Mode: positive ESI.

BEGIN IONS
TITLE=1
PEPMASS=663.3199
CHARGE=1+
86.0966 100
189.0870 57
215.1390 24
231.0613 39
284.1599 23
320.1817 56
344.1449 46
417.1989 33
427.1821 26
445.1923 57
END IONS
C27H47N6O13+; most likely C27H46N6O13 as [M+H]+. No structure assigned. Confidence 0.93. Collision energy 25.
Fragment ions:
- 86.0966: C5H12N+
- 189.0870: C7H13N2O4+
- 215.1390: C10H19N2O3+
- 231.0613: C8H11N2O6+
- 284.1599: C11H20N6O3+•
- 320.1817: C13H26N3O6+
- 417.1989: C17H29N4O8+

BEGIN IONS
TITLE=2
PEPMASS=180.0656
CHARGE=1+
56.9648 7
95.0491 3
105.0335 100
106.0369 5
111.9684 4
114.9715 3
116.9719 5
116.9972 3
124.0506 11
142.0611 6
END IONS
Composition C9H10NO3+; not identified further. Likely class: Benzene and substituted derivatives. Confidence 1.00. Collision energy 25.
Fragment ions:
- 105.0335: C7H5O+

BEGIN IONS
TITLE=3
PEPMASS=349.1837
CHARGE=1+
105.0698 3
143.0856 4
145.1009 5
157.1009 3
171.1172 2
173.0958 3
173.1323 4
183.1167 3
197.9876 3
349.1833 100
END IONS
heptaethylene glycol, OCCOCCOCCOCCOCCOCCOCCO; C14H30O8, [M+Na]+. No standard was run. Another ion of the same compound would help confirm this. Confidence 0.92. Collision energy 40.
Fragment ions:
- 105.0698: C8H9+
- 143.0856: C11H11+
- 145.1009: C11H13+
- 157.1009: C12H13+
- 171.1172: C13H15+
- 173.0958: C12H13O+
- 173.1323: C13H17+
- 183.1167: C14H15+
- 349.1833: C14H30NaO8+ precursor

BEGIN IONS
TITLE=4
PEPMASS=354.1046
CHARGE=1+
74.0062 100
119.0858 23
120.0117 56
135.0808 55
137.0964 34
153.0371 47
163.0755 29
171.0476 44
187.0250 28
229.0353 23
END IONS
C13H24NO6S2+; most likely C13H23NO6S2 as [M+H]+. No structure assigned. Confidence 1.00. Collision energy 40.
Fragment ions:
- 74.0062: C2H4NS+
- 119.0858: C9H11+
- 120.0117: C3H6NO2S+
- 135.0808: C9H11O+
- 137.0964: C9H13O+
- 153.0371: C8H9OS+
- 163.0755: C10H11O2+
- 171.0476: C8H11O2S+
- 229.0353: C10H13O2S2+

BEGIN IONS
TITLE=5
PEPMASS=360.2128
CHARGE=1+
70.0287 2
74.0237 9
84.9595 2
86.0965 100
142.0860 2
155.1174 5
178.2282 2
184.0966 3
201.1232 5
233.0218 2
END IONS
C16H30N3O6+; most likely C16H29N3O6 as [M+H]+. No structure assigned. Confidence 0.95. Collision energy 50.
Fragment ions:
- 74.0237: C2H4NO2+
- 86.0965: C5H12N+
- 155.1174: C8H15N2O+
- 201.1232: C9H17N2O3+

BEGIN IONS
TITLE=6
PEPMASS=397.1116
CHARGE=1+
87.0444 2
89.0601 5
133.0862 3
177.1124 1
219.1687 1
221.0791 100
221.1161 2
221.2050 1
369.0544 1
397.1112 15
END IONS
C16H22NaO10+; most likely C16H22O10 as [M+Na]+. No structure assigned. Confidence 0.98. Collision energy 20.
Fragment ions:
- 89.0601: C4H9O2+
- 221.0791: C10H14NaO4+
- 397.1112: C16H22NaO10+ precursor

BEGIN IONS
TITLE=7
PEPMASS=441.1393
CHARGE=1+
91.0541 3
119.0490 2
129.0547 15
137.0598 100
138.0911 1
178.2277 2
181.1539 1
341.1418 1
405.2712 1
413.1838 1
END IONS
Tentative composition C20H25O11+. Confidence 0.53. Collision energy 40.
Fragment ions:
- 129.0547: C6H9O3+
- 137.0598: C8H9O2+

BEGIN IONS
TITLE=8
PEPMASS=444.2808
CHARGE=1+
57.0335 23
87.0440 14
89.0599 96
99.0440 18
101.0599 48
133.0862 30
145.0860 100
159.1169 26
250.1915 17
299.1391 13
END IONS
C19H42NO10+; most likely C19H38O10 as [M+NH4]+. No structure assigned. Confidence 0.90. Collision energy 40.
Fragment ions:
- 57.0335: C3H5O+
- 87.0440: C4H7O2+
- 89.0599: C4H9O2+
- 99.0440: C5H7O2+
- 101.0599: C5H9O2+
- 133.0862: C6H13O3+
- 145.0860: C7H13O3+
- 159.1169: C12H15+
Candidates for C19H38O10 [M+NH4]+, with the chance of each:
- CCOC(=O)CCOCCOCCOCCOCCOCCOCCOCCO: 0.23
- OCCOCCOCCOCCOCCOCCOCCOCC1COCCO1 (in silico): 0.06
- other: 0.71

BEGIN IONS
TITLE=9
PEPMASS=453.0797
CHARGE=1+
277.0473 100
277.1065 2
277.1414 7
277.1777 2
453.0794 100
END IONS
C21H18NaO10+; most likely C21H18O10 as [M+Na]+. No structure assigned. Confidence 0.94. Collision energy 20.
Fragment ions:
- 277.0473: C15H10NaO4+
- 453.0794: C21H18NaO10+ precursor
Candidates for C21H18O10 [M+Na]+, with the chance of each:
- O=C(O)C1OC(Oc2cc(O)c3c(=O)cc(-c4ccccc4)oc3c2)C(O)C(O)C1O: 0.07
- daidzein-7-o-glucuronide, O=C(O)C1OC(Oc2ccc3c(=O)c(-c4ccc(O)cc4)coc3c2)C(O)C(O)C1O: 0.04
- other: 0.89

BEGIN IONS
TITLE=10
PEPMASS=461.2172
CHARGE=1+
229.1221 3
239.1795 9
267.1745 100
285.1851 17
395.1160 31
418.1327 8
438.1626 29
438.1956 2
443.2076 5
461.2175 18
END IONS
Composition C25H33O8+; not identified further. Another ion of the same compound would help confirm this. Confidence 0.92. Collision energy 25.
Fragment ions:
- 239.1795: C18H23+
- 267.1745: C19H23O+
- 285.1851: C19H25O2+
- 443.2076: C25H31O7+
- 461.2175: C25H33O8+ precursor

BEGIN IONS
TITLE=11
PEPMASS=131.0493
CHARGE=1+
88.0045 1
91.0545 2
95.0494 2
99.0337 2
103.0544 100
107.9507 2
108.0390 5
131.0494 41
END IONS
Composition C9H7O+; not identified further. May be an in-source fragment. Confidence 1.00. Collision energy 20.
Fragment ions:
- 103.0544: C8H7+
- 131.0494: C9H7O+ precursor

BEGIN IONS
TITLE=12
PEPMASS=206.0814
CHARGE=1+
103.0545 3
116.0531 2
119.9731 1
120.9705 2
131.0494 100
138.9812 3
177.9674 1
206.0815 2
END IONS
Composition C11H12NO3+; not identified further. Confidence 1.00. Collision energy 20.
Fragment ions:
- 131.0494: C9H7O+
- 206.0815: C11H12NO3+ precursor

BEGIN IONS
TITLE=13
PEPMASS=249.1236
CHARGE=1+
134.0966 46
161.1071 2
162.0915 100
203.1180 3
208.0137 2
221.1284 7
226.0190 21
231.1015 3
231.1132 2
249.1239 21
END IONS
Composition C13H17N2O3+; not identified further. Confidence 0.99. Collision energy 10.
Fragment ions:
- 134.0966: C9H12N+
- 162.0915: C10H12NO+
- 221.1284: C12H17N2O2+
- 249.1239: C13H17N2O3+ precursor

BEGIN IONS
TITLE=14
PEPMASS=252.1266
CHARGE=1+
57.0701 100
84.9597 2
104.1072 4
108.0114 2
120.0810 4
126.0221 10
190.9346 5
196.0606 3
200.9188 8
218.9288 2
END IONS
Composition C10H22NO4S+; not identified further. Confidence 0.99. Collision energy 40.
Fragment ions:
- 57.0701: C4H9+
- 126.0221: C2H8NO3S+

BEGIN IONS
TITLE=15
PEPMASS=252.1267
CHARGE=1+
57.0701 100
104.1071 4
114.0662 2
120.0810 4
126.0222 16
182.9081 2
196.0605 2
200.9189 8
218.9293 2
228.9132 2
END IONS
C10H22NO4S+; most likely C10H21NO4S as [M+H]+. No structure assigned. Confidence 0.99. Collision energy 30.
Fragment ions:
- 57.0701: C4H9+
- 120.0810: C8H10N+
- 126.0222: C2H8NO3S+

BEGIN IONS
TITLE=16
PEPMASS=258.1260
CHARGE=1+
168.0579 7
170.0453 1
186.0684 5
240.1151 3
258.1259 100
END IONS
C13H21ClNO2+; most likely C13H20ClNO2 as [M+H]+. No structure assigned. Confidence 0.94. Collision energy 10.
Fragment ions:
- 168.0579: C9H11ClN+
- 186.0684: C9H13ClNO+
- 240.1151: C13H19ClNO+
- 258.1259: C13H21ClNO2+ precursor
Candidates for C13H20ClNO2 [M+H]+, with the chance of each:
- CC(NC(C)(C)CO)C(O)c1ccc(Cl)cc1: 0.15
- CC(NC(C)(C)CO)C(O)c1cccc(Cl)c1: 0.13
- other: 0.72

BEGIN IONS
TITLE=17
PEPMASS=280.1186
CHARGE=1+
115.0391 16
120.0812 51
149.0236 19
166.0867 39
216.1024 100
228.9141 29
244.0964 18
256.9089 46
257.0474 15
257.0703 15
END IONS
Composition C14H18NO5+; not identified further. Confidence 0.91. Collision energy 20.
Fragment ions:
- 115.0391: C5H7O3+
- 120.0812: C8H10N+
- 149.0236: C8H5O3+
- 166.0867: C9H12NO2+
- 216.1024: C13H14NO2+
- 244.0964: C14H14NO3+
Candidates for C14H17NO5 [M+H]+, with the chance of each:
- 5-[[(1S)-1-carboxy-2-phenylethyl]amino]-5-oxopentanoic acid, O=C(O)CCCC(=O)NC(Cc1ccccc1)C(=O)O: 0.26
- other: 0.74

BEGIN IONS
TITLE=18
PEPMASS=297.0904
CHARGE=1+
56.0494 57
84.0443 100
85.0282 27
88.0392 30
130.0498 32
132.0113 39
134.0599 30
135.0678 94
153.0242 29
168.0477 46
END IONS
Composition C13H17N2O4S+; not identified further. Likely class: Carboxylic acids and derivatives. Confidence 0.98. Collision energy 50.
Fragment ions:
- 56.0494: C3H6N+
- 84.0443: C4H6NO+
- 85.0282: C4H5O2+
- 88.0392: C3H6NO2+
- 130.0498: C5H8NO3+
- 132.0113: C4H6NO2S+
- 134.0599: C8H8NO+
- 135.0678: C8H9NO+•
- 153.0242: C7H7NOS+•
- 168.0477: C8H10NOS+

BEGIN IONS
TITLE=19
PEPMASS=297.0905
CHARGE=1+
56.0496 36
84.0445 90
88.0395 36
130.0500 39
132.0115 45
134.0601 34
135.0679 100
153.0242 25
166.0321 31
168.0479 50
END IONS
Composition C13H17N2O4S+; not identified further. Confidence 0.98. Collision energy 60.
Fragment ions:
- 56.0496: C3H6N+
- 84.0445: C4H6NO+
- 88.0395: C3H6NO2+
- 130.0500: C5H8NO3+
- 132.0115: C4H6NO2S+
- 134.0601: C8H8NO+
- 135.0679: C8H9NO+•
- 153.0242: C7H7NOS+•
- 166.0321: C8H8NOS+
- 168.0479: C8H10NOS+

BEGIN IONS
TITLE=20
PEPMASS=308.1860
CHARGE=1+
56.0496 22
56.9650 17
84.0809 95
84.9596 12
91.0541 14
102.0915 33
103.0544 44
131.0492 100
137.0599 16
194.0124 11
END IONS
Composition C17H26NO4+; not identified further. May be an in-source fragment. Confidence 1.00. Collision energy 60.
Fragment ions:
- 56.0496: C3H6N+
- 84.0809: C5H10N+
- 91.0541: C7H7+
- 102.0915: C5H12NO+
- 103.0544: C8H7+
- 131.0492: C9H7O+
- 137.0599: C8H9O2+

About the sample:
Species named by the depositors: Homo sapiens
Data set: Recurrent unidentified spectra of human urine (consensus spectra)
